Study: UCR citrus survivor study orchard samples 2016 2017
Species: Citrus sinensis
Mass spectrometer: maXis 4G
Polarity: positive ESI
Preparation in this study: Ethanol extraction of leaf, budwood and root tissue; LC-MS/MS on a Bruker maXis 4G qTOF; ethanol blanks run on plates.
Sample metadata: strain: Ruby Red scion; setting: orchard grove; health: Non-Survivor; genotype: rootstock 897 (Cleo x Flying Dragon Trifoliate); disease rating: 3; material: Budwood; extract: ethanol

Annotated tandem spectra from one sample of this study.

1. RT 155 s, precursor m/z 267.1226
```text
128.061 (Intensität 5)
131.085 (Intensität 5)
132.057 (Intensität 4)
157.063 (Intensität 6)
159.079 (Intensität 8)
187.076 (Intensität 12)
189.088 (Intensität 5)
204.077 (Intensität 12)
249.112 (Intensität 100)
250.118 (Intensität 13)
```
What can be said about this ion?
Ion C14H19O5+, likely [M+H]+ of C14H18O5; structure open.
Assigned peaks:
- 249.112 C14H17O4+ (loss of H2O)
- 187.076 C12H11O2+ (loss of C2H8O3)
- 159.079 C11H11O+
- 157.063 C11H9O+
- 131.085 C10H11+

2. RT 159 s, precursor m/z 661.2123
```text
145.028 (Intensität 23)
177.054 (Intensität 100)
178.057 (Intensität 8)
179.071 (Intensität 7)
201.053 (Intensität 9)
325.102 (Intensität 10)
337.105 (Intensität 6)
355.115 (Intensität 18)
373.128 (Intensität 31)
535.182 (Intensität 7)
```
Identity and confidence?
Ion formula C32H37O15+; adduct and structure open.
Assigned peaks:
- 535.182 C26H31O12+
- 373.128 C20H21O7+
- 355.115 C20H19O6+
- 337.105 C20H17O5+
- 201.053 C12H9O3+
- 179.071 C10H11O3+
- 177.054 C10H9O3+
- 145.028 C9H5O2+

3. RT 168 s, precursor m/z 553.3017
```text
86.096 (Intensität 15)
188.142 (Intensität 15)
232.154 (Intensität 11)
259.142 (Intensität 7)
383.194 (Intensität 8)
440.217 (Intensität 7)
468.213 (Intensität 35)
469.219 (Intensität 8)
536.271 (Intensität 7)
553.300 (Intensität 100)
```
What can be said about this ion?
Ion C30H41N4O6+, likely [M+H]+ of C30H40N4O6; structure open.
Assigned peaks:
- 553.300 C30H41N4O6+ precursor
- 536.271 C30H38N3O6+ (loss of NH3)
- 468.213 C25H30N3O6+ (loss of C5H11N)
- 259.142 C15H19N2O2+
- 232.154 C11H22NO4+
- 188.142 C13H18N+
- 86.096 C5H12N+

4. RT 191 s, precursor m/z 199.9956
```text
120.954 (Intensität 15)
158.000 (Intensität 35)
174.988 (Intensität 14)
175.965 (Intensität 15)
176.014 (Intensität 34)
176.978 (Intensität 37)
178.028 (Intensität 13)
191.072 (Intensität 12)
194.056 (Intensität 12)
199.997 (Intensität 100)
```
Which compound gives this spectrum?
No confident match or formula.

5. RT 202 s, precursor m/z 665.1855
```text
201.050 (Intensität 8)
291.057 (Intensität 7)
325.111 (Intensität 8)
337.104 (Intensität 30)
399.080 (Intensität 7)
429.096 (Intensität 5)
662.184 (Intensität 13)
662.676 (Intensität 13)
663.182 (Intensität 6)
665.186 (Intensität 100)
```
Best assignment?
Ion formula C32H34NaO14+; adduct and structure open. This ion alone may not settle the call.
Assigned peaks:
- 399.080 C22H16NaO6+
- 291.057 C7H15O12+
- 201.050 C10H10NaO3+

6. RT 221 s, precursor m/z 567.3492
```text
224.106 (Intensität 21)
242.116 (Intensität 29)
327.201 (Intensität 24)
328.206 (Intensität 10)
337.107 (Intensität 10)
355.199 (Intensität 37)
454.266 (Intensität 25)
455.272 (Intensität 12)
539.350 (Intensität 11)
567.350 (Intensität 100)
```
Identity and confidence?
Ion C27H47N6O7+, likely [M+H]+ of C27H46N6O7; structure open. Class: Carboxylic acids and derivatives.
Assigned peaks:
- 567.350 C27H47N6O7+ precursor
- 539.350 C26H47N6O6+ (loss of CO)
- 355.199 C16H27N4O5+
- 327.201 C15H27N4O4+
- 242.116 C15H16NO2+
- 224.106 C15H14NO+
Possible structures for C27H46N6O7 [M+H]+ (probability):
- Cyclo(glycylleucylvalylleucylprolylseryl), CC(C)CC1N=C(O)C(C(C)C)N=C(O)C(CC(C)C)N=C(O)CN=C(O)C(CO)N=C(O)C2CCCN2C1=O 0.09
- CCC(C)C1NC(=O)CNC(=O)C(CO)NC(=O)C2CCCN2C(=O)C(C(C)CC)NC(=O)C(C(C)C)NC1=O (in silico) 0.06
- not listed 0.85

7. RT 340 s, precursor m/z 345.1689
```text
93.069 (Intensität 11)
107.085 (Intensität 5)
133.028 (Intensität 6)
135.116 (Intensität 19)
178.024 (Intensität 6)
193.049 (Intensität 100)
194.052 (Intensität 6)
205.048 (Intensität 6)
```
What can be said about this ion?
Ion formula C20H25O5+; adduct and structure open. Class: Coumarins and derivatives.
Assigned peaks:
- 205.048 C11H9O4+
- 193.049 C10H9O4+
- 135.116 C10H15+
- 133.028 C8H5O2+
- 107.085 C8H11+
- 93.069 C7H9+
Possible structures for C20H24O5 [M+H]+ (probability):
- COc1cc2ccc(=O)oc2cc1OCC=C(C)CCC=C(C)CO 0.10
- C=C(C)C(O)CCC(C)=CCOc1cc2oc(=O)ccc2cc1OC 0.07
- not listed 0.83

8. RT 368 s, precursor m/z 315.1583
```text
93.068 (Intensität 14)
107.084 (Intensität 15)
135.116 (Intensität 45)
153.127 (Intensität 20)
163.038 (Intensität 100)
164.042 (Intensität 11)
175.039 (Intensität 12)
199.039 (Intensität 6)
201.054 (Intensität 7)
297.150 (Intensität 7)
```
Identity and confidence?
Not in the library, but it fragments like 7-[(6-hydroxy-2,5,5,8a-tetramethyl-1,4,4a,6,7,8-hexahydronaphthalen-1-yl)methoxy]chromen-2-one (CC1=CCC2C(C)(C)C(O)CCC2(C)C1COc1ccc2ccc(=O)oc2c1) offset by -68.0626 = -C5H8. Likely C19H22O4, observed as [M+H]+. The scaffold is a hypothesis.
Assigned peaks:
- 201.054 C12H9O3+
- 199.039 C12H7O3+
- 175.039 C10H7O3+
- 163.038 C9H7O3+
- 135.116 C10H15+
- 107.084 C8H11+
- 93.068 C7H9+

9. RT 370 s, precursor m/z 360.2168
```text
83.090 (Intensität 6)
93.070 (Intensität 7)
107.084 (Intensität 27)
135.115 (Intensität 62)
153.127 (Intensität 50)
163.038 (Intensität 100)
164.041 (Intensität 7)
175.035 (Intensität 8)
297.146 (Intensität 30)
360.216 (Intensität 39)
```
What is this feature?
Ion C21H30NO4+, likely [M+NH4]+ of C21H26O4; structure open.
Assigned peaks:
- 360.216 C21H30NO4+ precursor
- 297.146 C19H21O3+ (loss of C2H9NO)
- 163.038 C9H7O3+
- 153.127 C10H17O+
- 135.115 C10H15+
- 107.084 C8H11+
- 93.070 C7H9+
Possible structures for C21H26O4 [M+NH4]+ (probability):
- CCOC(C)(C)C=CCC(C)=CCOc1ccc2ccc(=O)oc2c1 (in silico) 0.14
- not listed 0.86

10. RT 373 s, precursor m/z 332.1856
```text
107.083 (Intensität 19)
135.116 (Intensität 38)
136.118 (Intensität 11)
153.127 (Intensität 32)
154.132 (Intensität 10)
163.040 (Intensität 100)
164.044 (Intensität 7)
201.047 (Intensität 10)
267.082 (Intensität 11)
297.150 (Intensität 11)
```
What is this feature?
Ion C19H26NO4+, likely [M+NH4]+ of C19H22O4; structure open.
Assigned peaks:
- 297.150 C19H21O3+ (loss of H2O + NH3)
- 163.040 C9H7O3+
- 153.127 C10H17O+
- 135.116 C10H15+
Possible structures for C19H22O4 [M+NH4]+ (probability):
- CC(=CCOc1ccc2ccc(=O)oc2c1)CCC1OC1(C)C 0.09
- C=C(C)C(O)CCC(C)=CCOc1ccc2ccc(=O)oc2c1 0.03
- not listed 0.88

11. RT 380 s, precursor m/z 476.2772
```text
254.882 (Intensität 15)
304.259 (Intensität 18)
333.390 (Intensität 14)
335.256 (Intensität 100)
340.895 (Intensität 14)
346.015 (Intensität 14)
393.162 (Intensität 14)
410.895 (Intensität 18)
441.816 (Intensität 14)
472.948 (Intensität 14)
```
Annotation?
Lipid: LPE 18:3 (C23H42NO7P, [M+H]+).
Assigned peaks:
- 335.256 C21H35O3+

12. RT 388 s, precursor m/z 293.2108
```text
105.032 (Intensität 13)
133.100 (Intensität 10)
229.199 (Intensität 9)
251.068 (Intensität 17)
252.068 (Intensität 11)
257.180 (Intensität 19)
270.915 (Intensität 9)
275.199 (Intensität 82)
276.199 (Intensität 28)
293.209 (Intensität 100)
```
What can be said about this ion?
Ion formula C18H29O3+; adduct and structure open.
Assigned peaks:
- 293.209 C18H29O3+ precursor
- 275.199 C18H27O2+ (loss of H2O)
- 133.100 C10H13+
- 105.032 C7H5O+

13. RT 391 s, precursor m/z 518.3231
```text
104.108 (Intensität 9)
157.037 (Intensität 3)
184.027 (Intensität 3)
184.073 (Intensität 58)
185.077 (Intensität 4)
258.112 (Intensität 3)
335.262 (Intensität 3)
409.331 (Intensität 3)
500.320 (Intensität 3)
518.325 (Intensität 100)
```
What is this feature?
LPC 18:3, C26H48NO7P, [M+H]+; lysophosphatidylcholine by its class-specific fragments.
Assigned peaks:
- 518.325 C26H49NO7P+ precursor
- 409.331 C25H45O4+
- 258.112 C15H16NO3+
- 104.108 C5H14NO+

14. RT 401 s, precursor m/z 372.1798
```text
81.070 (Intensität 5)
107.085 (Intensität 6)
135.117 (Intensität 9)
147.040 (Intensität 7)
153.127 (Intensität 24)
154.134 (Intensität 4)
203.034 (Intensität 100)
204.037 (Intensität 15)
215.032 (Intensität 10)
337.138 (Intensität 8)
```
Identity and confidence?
Ion C21H26NO5+, likely [M+NH4]+ of C21H22O5; structure open.
Assigned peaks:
- 215.032 C12H7O4+
- 203.034 C11H7O4+
- 153.127 C10H17O+
- 135.117 C10H15+
- 107.085 C8H11+
- 81.070 C6H9+
Possible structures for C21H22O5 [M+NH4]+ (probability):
- Epoxybergamottin, CC(=CCOc1c2ccoc2cc2oc(=O)ccc12)CCC1OC1(C)C 0.17
- not listed 0.83

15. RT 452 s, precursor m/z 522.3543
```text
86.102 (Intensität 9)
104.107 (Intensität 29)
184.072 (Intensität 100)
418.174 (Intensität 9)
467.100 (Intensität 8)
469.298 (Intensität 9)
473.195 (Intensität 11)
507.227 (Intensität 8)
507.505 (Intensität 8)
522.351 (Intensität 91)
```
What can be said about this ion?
LPC 18:1, C26H52NO7P, [M+H]+; lysophosphatidylcholine by its class-specific fragments.
Assigned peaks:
- 522.351 C26H53NO7P+ precursor
- 184.072 C5H15NO4P+
- 104.107 C5H14NO+

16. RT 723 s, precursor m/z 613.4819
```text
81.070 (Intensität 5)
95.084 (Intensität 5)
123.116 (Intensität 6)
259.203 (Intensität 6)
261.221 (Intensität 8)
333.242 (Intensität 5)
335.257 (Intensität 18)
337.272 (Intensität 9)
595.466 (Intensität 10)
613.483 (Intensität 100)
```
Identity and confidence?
Ion C39H65O5+, likely [M+H]+ of C39H64O5; structure open. Class: Glycerolipids.
Assigned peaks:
- 613.483 C39H65O5+ precursor
- 595.466 C39H63O4+ (loss of H2O)
- 337.272 C21H37O3+
- 335.257 C21H35O3+
- 333.242 C21H33O3+
- 261.221 C18H29O+
- 259.203 C18H27O+
- 123.116 C9H15+
- 95.084 C7H11+
- 81.070 C6H9+

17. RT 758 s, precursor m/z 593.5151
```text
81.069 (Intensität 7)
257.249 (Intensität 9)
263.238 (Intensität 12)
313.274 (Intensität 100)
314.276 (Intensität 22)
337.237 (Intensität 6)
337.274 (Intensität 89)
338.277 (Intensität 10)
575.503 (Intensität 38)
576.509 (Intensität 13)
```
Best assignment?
Ion C37H69O5+, likely [M+H]+ of C37H68O5; structure open.
Assigned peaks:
- 575.503 C37H67O4+ (loss of H2O)
- 337.274 C21H37O3+
- 337.237 C20H33O4+
- 313.274 C19H37O3+
- 263.238 C18H31O+
- 81.069 C6H9+

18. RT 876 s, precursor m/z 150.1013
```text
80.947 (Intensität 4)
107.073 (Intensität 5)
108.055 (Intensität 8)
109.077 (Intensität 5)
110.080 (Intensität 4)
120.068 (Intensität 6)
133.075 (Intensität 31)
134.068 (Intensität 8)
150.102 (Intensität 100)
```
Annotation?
Tentative composition C8H12N3+.
Assigned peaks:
- 150.102 C8H12N3+ precursor
- 133.075 C8H9N2+ (loss of NH3)
- 109.077 C6H9N2+ (loss of C2H3N)
- 108.055 C5H6N3+ (loss of C3H6)
